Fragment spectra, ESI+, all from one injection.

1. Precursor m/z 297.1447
110.072;3.1%
123.044;3.0%
135.044;2.0%
205.134;5.2% <C12H17N2O+ loss of C2H4O4>
233.128;94.6% <C13H17N2O2+ loss of CH2O2 + H2O>
251.139;10.9% <C13H19N2O3+ loss of CH2O2>
261.123;12.4% <C14H17N2O3+ loss of 2 H2O>
279.134;50.7% <C14H19N2O4+ loss of H2O>
297.145;100.0% <precursor>
Interpretation: Likely formula C14H20N2O5 ([M+H]+, ion C14H21N2O5+). Energy setting: 27.5.

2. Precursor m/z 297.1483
81.071;3.0%
155.085;4.6% <C12H11+>
165.070;9.9% <C13H9+>
166.078;4.1%
167.085;12.1% <C13H11+>
169.101;7.1% <C13H13+>
179.085;30.8% <C14H11+>
180.093;7.8%
181.101;25.9% <C14H13+>
193.101;8.4% <C15H13+>
194.109;20.7% <C15H14+•>
195.117;4.8% <C15H15+>
196.088;3.7%
204.093;9.7%
207.080;10.5% <C15H11O+ loss of C4H10O2>
209.132;68.0% <C16H17+ loss of C3H4O3>
211.112;9.0% <C15H15O+ loss of C4H6O2>
219.117;8.0% <C17H15+ loss of C2H6O3>
222.104;29.4% <C16H14O+•>
237.127;100.0% <C17H17O+ loss of C2H4O2>
255.138;26.2% <C17H19O2+ loss of C2H2O>
297.148;73.0% <precursor>
Interpretation: Composition C19H21O3+; not identified further. Energy setting: 27.5.

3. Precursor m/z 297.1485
81.034;22.5% <C5H5O+>
107.086;13.4% <C8H11+>
119.086;66.5% <C9H11+>
155.085;15.4% <C12H11+>
165.070;13.3% <C13H9+>
167.085;17.0% <C13H11+>
169.101;100.0% <C13H13+>
173.096;12.8% <C12H13O+>
179.085;42.7% <C14H11+>
180.094;12.0% <C14H12+•>
181.101;36.0% <C14H13+>
183.117;13.6% <C14H15+>
193.101;96.4% <C15H13+>
194.109;37.3% <C15H14+•>
195.117;22.5% <C15H15+>
204.094;17.5% <C16H12+•>
209.132;28.3% <C16H17+ loss of C3H4O3>
211.111;31.3% <C15H15O+ loss of C4H6O2>
219.117;16.0% <C17H15+ loss of C2H6O3>
237.127;36.9% <C17H17O+ loss of C2H4O2>
255.138;42.5% <C17H19O2+ loss of C2H2O>
297.149;70.1% <precursor>
Interpretation: Composition C19H21O3+; not identified further. Energy setting: 27.5.

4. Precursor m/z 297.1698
69.034;52.6% <C4H5O+>
79.055;42.3% <C6H7+>
81.034;40.8% <C5H5O+>
81.070;72.7% <C6H9+>
85.029;67.0% <C4H5O2+>
93.070;95.2% <C7H9+>
95.086;55.9% <C7H11+>
97.029;47.1% <C5H5O2+>
105.070;73.3% <C8H9+>
107.086;100.0% <C8H11+>
109.102;49.6% <C8H13+>
119.086;93.4% <C9H11+>
121.101;81.7% <C9H13+>
133.101;76.9% <C10H13+>
135.117;76.5% <C10H15+>
145.101;54.1% <C11H13+>
147.117;45.1% <C11H15+>
157.101;64.0% <C12H13+>
159.117;44.8% <C12H15+>
195.117;44.4% <C15H15+>
209.132;39.3%
269.190;41.1%
Interpretation: Composition C16H25O5+; not identified further. Energy setting: 27.5.

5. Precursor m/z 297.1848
91.055;6.3% <C7H7+>
95.050;7.2% <C6H7O+>
105.070;8.7% <C8H9+>
119.086;8.1% <C9H11+>
131.086;8.1% <C10H11+>
133.101;8.0% <C10H13+>
143.086;10.0% <C11H11+>
145.101;7.5% <C11H13+>
155.086;7.0% <C12H11+>
157.101;9.5% <C12H13+>
169.101;13.1% <C13H13+>
171.117;6.7% <C13H15+>
195.117;9.8% <C15H15+>
197.133;6.3% <C15H17+>
199.112;7.4% <C14H15O+ loss of C6H10O>
209.133;9.6% <C16H17+ loss of C4H8O2>
211.148;9.0% <C16H19+ loss of C4H6O2>
221.132;6.4% <C17H17+ loss of C3H8O2>
239.143;7.5% <C17H19O+ loss of C3H6O>
251.179;8.0% <C19H23+ loss of CH2O2>
279.174;12.0% <C20H23O+ loss of H2O>
297.185;100.0% <precursor>
Interpretation: Composition C20H25O2+; not identified further. Energy setting: 27.5.

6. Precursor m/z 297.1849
93.070;8.5% <C7H9+>
105.070;10.0% <C8H9+>
107.086;11.9% <C8H11+>
119.086;52.5% <C9H11+>
121.101;13.2% <C9H13+>
143.085;12.3% <C11H11+>
145.101;21.9% <C11H13+>
157.101;14.8% <C12H13+>
159.081;11.0% <C11H11O+>
169.102;12.6% <C13H13+>
181.101;10.0% <C14H13+>
183.117;8.6% <C14H15+>
193.102;10.6% <C15H13+>
195.116;18.5% <C15H15+>
209.133;18.0% <C16H17+ loss of C4H8O2>
211.111;9.4% <C15H15O+ loss of C5H10O>
237.127;19.4% <C17H17O+ loss of C3H8O>
241.122;12.3% <C16H17O2+ loss of C4H8>
251.180;10.6% <C19H23+ loss of CH2O2>
261.164;8.8% <C20H21+ loss of 2 H2O>
279.174;25.4% <C20H23O+ loss of H2O>
297.185;100.0% <precursor>
Interpretation: Composition C20H25O2+; not identified further. Energy setting: 27.5.

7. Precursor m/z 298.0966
61.012;5.0% <C2H5S+>
75.027;2.1% <C3H7S+>
136.062;100.0% <C5H6N5+ protonated adenine>
298.096;8.3% <precursor>
Interpretation: 5'-methylthioadenosine, C11H15N5O3S, [M+H]+, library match (level 2). SMILES CSCC1OC(n2cnc3c(N)ncnc32)C(O)C1O. Energy setting: 27.5.

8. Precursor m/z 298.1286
70.066;40.8% <C4H8N+>
72.045;6.5% <C3H6NO+>
85.029;22.9% <C4H5O2+>
95.049;8.7% <C6H7O+>
107.050;28.8% <C7H7O+>
121.029;6.5% <C7H5O2+>
124.039;16.9% <C6H6NO2+>
127.039;6.0% <C6H7O3+>
132.066;11.1% <C5H10NO3+>
135.044;5.3% <C8H7O2+>
138.055;24.4% <C7H8NO2+>
149.060;5.7% <C9H9O2+>
151.039;8.6% <C8H7O3+>
154.087;12.0% <C8H12NO2+>
161.060;6.7% <C10H9O2+>
169.049;6.2% <C8H9O4+>
179.070;15.1% <C10H11O3+>
211.060;14.4% <C10H11O5+ loss of C4H9NO>
263.092;13.6% <C14H15O5+ loss of H2O + NH3>
280.117;22.8%
281.101;7.0%
298.128;100.0% <precursor>
Interpretation: Composition C14H20NO6+; not identified further. Energy setting: 27.5.

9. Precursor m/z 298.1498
55.055;7.5% <C4H7+>
59.050;4.1% <C3H7O+>
73.066;2.1%
83.050;2.9%
85.029;3.3%
101.060;100.0% <C5H9O2+>
119.071;31.5% <C5H11O3+>
124.039;43.0%
Interpretation: Composition C11H24NO8+; not identified further. Energy setting: 27.5.

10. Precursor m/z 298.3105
57.071;2.3% <C4H9+>
71.086;2.3% <C5H11+>
71.876;1.0%
88.076;1.6% <C4H10NO+>
102.092;6.7% <C5H12NO+>
116.107;1.6% <C6H14NO+>
123.832;1.2%
196.793;1.1%
298.310;100.0% <precursor>
Interpretation: Likely formula C19H39NO ([M+H]+, ion C19H40NO+). Energy setting: 27.5.

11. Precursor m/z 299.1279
59.050;4.3% <C3H7O+>
95.086;3.4% <C7H11+>
105.070;3.3% <C8H9+>
119.086;4.9% <C9H11+>
133.101;3.5% <C10H13+>
135.081;3.3% <C9H11O+>
145.101;4.3% <C11H13+>
157.102;4.1% <C12H13+>
159.116;3.1% <C12H15+>
171.117;3.0% <C13H15+>
183.117;2.8% <C14H15+>
185.096;4.5% <C13H13O+>
197.132;3.1% <C15H17+>
213.091;4.0% <C14H13O2+ loss of C4H6O2>
225.127;5.6% <C16H17O+ loss of C2H2O3>
253.195;4.2%
256.109;5.6% <C16H16O3+•>
267.101;3.9% <C17H15O3+ loss of CH4O>
271.133;5.7% <C17H19O3+ loss of CO>
281.190;5.6%
284.104;9.6% <C17H16O4+•>
299.128;100.0% <precursor>
Interpretation: Composition C18H19O4+; not identified further. Energy setting: 27.5.

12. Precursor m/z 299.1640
93.071;7.0% <C7H9+>
105.070;6.3% <C8H9+>
107.086;8.6% <C8H11+>
119.086;10.6% <C9H11+>
121.065;5.0% <C8H9O+>
135.080;5.2% <C9H11O+>
145.101;6.5% <C11H13+>
157.101;5.6% <C12H13+>
159.080;5.5% <C11H11O+>
161.096;5.6% <C11H13O+>
169.101;6.6% <C13H13+>
171.117;5.1% <C13H15+>
183.117;8.4% <C14H15+>
197.097;5.5% <C14H13O+>
197.133;5.0% <C15H17+>
211.112;8.1% <C15H15O+ loss of C4H8O2>
211.148;5.6% <C16H19+ loss of C3H4O3>
239.142;6.3% <C17H19O+ loss of C2H4O2>
253.159;12.6% <C18H21O+ loss of CH2O2>
271.169;5.7% <C18H23O2+ loss of CO>
281.153;10.2% <C19H21O2+ loss of H2O>
299.164;100.0% <precursor>
Interpretation: Composition C19H23O3+; not identified further. Energy setting: 27.5.

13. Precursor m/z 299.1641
105.070;6.2% <C8H9+>
107.086;7.0% <C8H11+>
119.086;6.3% <C9H11+>
133.101;8.6% <C10H13+>
169.101;9.2% <C13H13+>
173.096;10.6% <C12H13O+>
183.117;5.0% <C14H15+>
185.096;6.9% <C13H13O+>
197.096;12.0% <C14H13O+>
197.133;5.4% <C15H17+>
211.111;5.0% <C15H15O+ loss of C4H8O2>
211.148;4.9% <C16H19+ loss of C3H4O3>
215.106;19.0% <C14H15O2+ loss of C5H8O>
229.123;5.5% <C15H17O2+ loss of C4H6O>
239.142;6.4%
241.123;5.5% <C16H17O2+ loss of C3H6O>
256.146;6.2% <C17H20O2+•>
257.118;6.3% <C16H17O3+ loss of C3H6>
257.153;10.3% <C17H21O2+ loss of C2H2O>
271.169;5.1% <C18H23O2+ loss of CO>
281.190;5.0%
299.164;100.0% <precursor>
Interpretation: Composition C19H23O3+; not identified further. Energy setting: 27.5.

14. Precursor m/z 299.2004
79.055;3.4%
83.086;6.8% <C6H11+>
97.065;9.1% <C6H9O+>
105.070;6.4% <C8H9+>
107.086;8.1% <C8H11+>
109.102;7.4% <C8H13+>
119.086;100.0% <C9H11+>
125.096;7.3% <C8H13O+>
131.086;13.8% <C10H11+>
135.081;3.7%
143.086;9.9% <C11H11+>
145.101;19.0% <C11H13+>
157.101;6.7% <C12H13+>
171.117;3.5%
173.096;6.5% <C12H13O+>
173.132;17.2% <C13H17+>
183.117;9.3% <C14H15+>
187.112;3.4%
201.127;8.4% <C14H17O+ loss of C6H10O>
237.164;3.5%
281.191;10.0% <C20H25O+ loss of H2O>
299.200;60.3% <precursor>
Interpretation: Composition C20H27O2+; not identified further. Energy setting: 27.5.

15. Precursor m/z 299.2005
81.071;4.8% <C6H9+>
91.055;5.2% <C7H7+>
97.065;5.7% <C6H9O+>
107.086;12.6% <C8H11+>
109.065;5.7% <C7H9O+>
109.102;5.6% <C8H13+>
119.086;97.3% <C9H11+>
125.096;10.7% <C8H13O+>
131.085;19.1% <C10H11+>
135.081;13.6% <C9H11O+>
137.096;9.5% <C9H13O+>
143.085;11.4% <C11H11+>
145.101;14.2% <C11H13+>
157.102;10.3% <C12H13+>
171.117;5.7% <C13H15+>
173.096;5.1% <C12H13O+>
173.133;13.6% <C13H17+>
183.117;10.3% <C14H15+>
197.133;6.1% <C15H17+>
201.127;12.6% <C14H17O+ loss of C6H10O>
281.190;19.2% <C20H25O+ loss of H2O>
299.200;100.0% <precursor>
Interpretation: Composition C20H27O2+; not identified further. Energy setting: 27.5.

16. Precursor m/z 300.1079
69.034;3.1%
70.066;2.9%
81.034;2.4%
85.029;10.6% <C4H5O2+>
97.029;2.9%
120.081;4.0% <C8H10N+>
124.039;6.1% <C6H6NO2+>
136.062;4.9%
138.055;100.0% <C7H8NO2+>
138.091;6.6% <C8H12NO+>
174.055;2.3%
191.072;2.1%
192.066;2.6%
206.081;26.2% <C11H12NO3+ loss of C2H6O4>
207.066;2.4%
218.081;27.5% <C12H12NO3+ loss of CH6O4>
236.092;4.2% <C12H14NO4+ loss of CH2O2 + H2O>
252.087;11.4% <C12H14NO5+ loss of CH4O2>
254.103;2.3%
264.086;11.8% <C13H14NO5+ loss of 2 H2O>
282.098;6.9% <C13H16NO6+ loss of H2O>
300.109;35.8% <precursor>
Interpretation: Likely formula C13H17NO7 ([M+H]+, ion C13H18NO7+). Energy setting: 27.5.

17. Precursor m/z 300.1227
58.030;9.9% <C2H4NO+>
91.055;32.0% <C7H7+>
95.050;3.1%
105.034;73.6% <C7H5O+>
119.049;6.3% <C8H7O+>
120.081;5.4% <C8H10N+>
132.081;2.6%
136.076;100.0% <C8H10NO+>
300.125;2.6% <precursor>
Interpretation: Likely formula C17H17NO4 ([M+H]+, ion C17H18NO4+). Energy setting: 27.5.
Candidates for C17H17NO4 [M+H]+, with the chance of each: 45% 3-[benzoyl(methyl)amino]-2-hydroxy-3-phenylpropanoic acid, CN(C(=O)c1ccccc1)C(c1ccccc1)C(O)C(=O)O; 55% other

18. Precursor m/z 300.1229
58.030;9.4% <C2H4NO+>
91.055;29.3% <C7H7+>
95.050;2.8%
105.034;69.7% <C7H5O+>
119.049;5.6% <C8H7O+>
120.081;4.5% <C8H10N+>
132.081;2.9%
136.076;100.0% <C8H10NO+>
300.125;2.3% <precursor>
Interpretation: Likely formula C17H17NO4 ([M+H]+, ion C17H18NO4+). Energy setting: 27.5.
Candidates for C17H17NO4 [M+H]+, with the chance of each: 45% 3-[benzoyl(methyl)amino]-2-hydroxy-3-phenylpropanoic acid, CN(C(=O)c1ccccc1)C(c1ccccc1)C(O)C(=O)O; 55% other

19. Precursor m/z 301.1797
105.071;2.0% <C8H9+>
119.086;1.4% <C9H11+>
131.085;1.4% <C10H11+>
133.101;1.8% <C10H13+>
143.086;1.8% <C11H11+>
145.101;3.5% <C11H13+>
173.097;2.3% <C12H13O+>
175.112;1.7% <C12H15O+>
185.133;2.4% <C14H17+>
195.117;1.5% <C15H15+>
197.132;1.8% <C15H17+>
209.132;2.6% <C16H17+ loss of C3H8O3>
213.128;2.5% <C15H17O+ loss of C4H8O2>
225.128;2.5% <C16H17O+ loss of C3H8O2>
237.163;4.6% <C18H21+ loss of CH2O2 + H2O>
239.142;2.1%
250.135;1.5%
255.174;2.6% <C18H23O+ loss of CH2O2>
265.159;5.8% <C19H21O+ loss of 2 H2O>
283.169;20.1% <C19H23O2+ loss of H2O>
283.203;1.7%
301.180;100.0% <precursor>
Interpretation: Composition C19H25O3+; not identified further. Energy setting: 27.5.

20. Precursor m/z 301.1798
81.071;2.3% <C6H9+>
95.086;2.2% <C7H11+>
105.070;2.0% <C8H9+>
107.086;2.0% <C8H11+>
119.086;2.3% <C9H11+>
121.101;2.0% <C9H13+>
131.086;1.9% <C10H11+>
133.101;2.6% <C10H13+>
143.085;2.4% <C11H11+>
145.101;4.1% <C11H13+>
147.117;2.1% <C11H15+>
159.117;1.8% <C12H15+>
173.096;2.4% <C12H13O+>
185.133;1.9% <C14H17+>
197.133;3.1% <C15H17+>
209.133;2.0% <C16H17+ loss of C3H8O3>
225.127;2.0% <C16H17O+ loss of C3H8O2>
237.164;4.6% <C18H21+ loss of CH2O2 + H2O>
255.174;3.1% <C18H23O+ loss of CH2O2>
265.158;4.2% <C19H21O+ loss of 2 H2O>
283.169;18.2% <C19H23O2+ loss of H2O>
301.180;100.0% <precursor>
Interpretation: Composition C19H25O3+; not identified further. Energy setting: 27.5.

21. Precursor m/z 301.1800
95.086;1.9% <C7H11+>
105.070;2.0% <C8H9+>
107.086;2.4% <C8H11+>
119.086;2.7% <C9H11+>
131.086;2.2% <C10H11+>
133.101;3.3% <C10H13+>
143.085;3.0% <C11H11+>
145.101;4.0% <C11H13+>
159.116;2.5% <C12H15+>
173.096;2.8% <C12H13O+>
175.112;2.1%
185.133;3.0% <C14H17+>
195.117;2.2% <C15H15+>
197.133;3.0% <C15H17+>
213.128;2.4%
225.127;2.7% <C16H17O+ loss of C3H8O2>
237.164;3.8% <C18H21+ loss of CH2O2 + H2O>
239.143;2.0%
255.174;2.0% <C18H23O+ loss of CH2O2>
265.159;6.4% <C19H21O+ loss of 2 H2O>
283.169;19.5% <C19H23O2+ loss of H2O>
301.180;100.0% <precursor>
Interpretation: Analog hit: 5,9-dimethyltetracyclo[11.2.1.0,.0,]hexadecane-5,14-dicarboxylic acid | CC1(C(=O)O)CCCC2(C)C3CCC4CC3(CCC12)CC4C(=O)O | [M+H-H2O]+ | delta -16.0313 | -CH4. Ion formula C19H25O3+. Treat the relationship as a lead only. Energy setting: 27.5.

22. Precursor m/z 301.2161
69.034;3.2% <C4H5O+>
81.070;3.2% <C6H9+>
93.070;3.4% <C7H9+>
95.086;5.2% <C7H11+>
105.071;6.9% <C8H9+>
107.086;3.8% <C8H11+>
109.065;10.3% <C7H9O+>
109.101;3.4% <C8H13+>
121.065;4.3% <C8H9O+>
121.102;7.8% <C9H13+>
123.081;7.8% <C8H11O+>
135.117;4.7% <C10H15+>
157.101;3.3% <C12H13+>
159.116;5.3% <C12H15+>
161.096;3.8% <C11H13O+>
175.112;13.3% <C12H15O+>
177.128;3.4% <C12H17O+>
199.148;3.0% <C15H19+>
213.127;5.7% <C15H17O+ loss of C5H12O>
241.159;6.0% <C17H21O+ loss of C3H8O>
283.205;13.9% <C20H27O+ loss of H2O>
301.216;100.0% <precursor>
Interpretation: Composition C20H29O2+; not identified further. Energy setting: 27.5.
Candidates for C20H28O2 [M+H]+, with the chance of each: 7% Cyathin T, CC1=CC(=O)C2(C)CCC3(C)CC(=O)C(C(C)C)=C3C2CC1; 5% Methoxydienone, CCC12CCC3C4=C(CCC3C1CCC2=O)CC(OC)=CC4; 4% COC1=CCC2=C(C1)CC(C)C1C2CCC2(C)C(=O)CCC12; 84% other

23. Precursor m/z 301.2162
55.055;0.8%
69.071;1.3%
83.086;2.4% <C6H11+>
93.070;0.7%
95.086;0.9%
105.070;0.6%
123.117;4.2% <C9H15+>
147.081;0.8%
159.080;0.6%
163.075;3.9% <C10H11O2+>
171.080;3.5% <C12H11O+>
185.097;1.7% <C13H13O+>
187.112;0.6%
199.112;1.7% <C14H15O+>
205.122;2.4% <C13H17O2+ loss of C7H12>
213.127;4.6% <C15H17O+ loss of C5H12O>
215.143;0.9%
227.142;0.7%
241.158;2.0% <C17H21O+ loss of C3H8O>
259.169;10.7% <C17H23O2+ loss of C3H6>
283.205;0.6%
301.216;100.0% <precursor>
Interpretation: C20H28O2, seen as [M+H]+. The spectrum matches Sugiol, CC(C)c1cc2c(cc1O)C1(C)CCCC(C)(C)C1CC2=O (MSI level 2). Isomers are not excluded. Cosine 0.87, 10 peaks. Energy setting: 27.5.

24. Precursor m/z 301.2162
95.086;10.2% <C7H11+>
107.086;12.4% <C8H11+>
109.102;19.9% <C8H13+>
119.086;13.3% <C9H11+>
121.101;16.4% <C9H13+>
133.102;9.7% <C10H13+>
137.096;11.2% <C9H13O+>
145.101;11.9% <C11H13+>
147.117;15.5% <C11H15+>
159.116;9.5% <C12H15+>
171.117;7.8% <C13H15+>
175.111;8.8% <C12H15O+>
185.132;6.7% <C14H17+>
189.127;7.7% <C13H17O+>
215.179;7.3% <C16H23+ loss of C4H6O2>
239.179;11.4% <C18H23+ loss of C2H6O2>
241.195;12.0% <C18H25+ loss of C2H4O2>
255.211;7.4% <C19H27+ loss of CH2O2>
257.190;29.7% <C18H25O+ loss of C2H4O>
265.195;7.2% <C20H25+ loss of 2 H2O>
283.206;25.4% <C20H27O+ loss of H2O>
301.216;100.0% <precursor>
Interpretation: Composition C20H29O2+; not identified further. Energy setting: 27.5.

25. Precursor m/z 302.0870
85.029;7.9% <C4H5O2+>
97.029;2.8%
122.024;6.5% <C6H4NO2+>
140.034;100.0% <C6H6NO3+>
302.088;10.1% <precursor>
Interpretation: Composition C12H16NO8+; not identified further. Energy setting: 27.5.

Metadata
Species named by the depositors: Taxus wallichiana var. chinensis
Acquired on: Q Exactive
Study: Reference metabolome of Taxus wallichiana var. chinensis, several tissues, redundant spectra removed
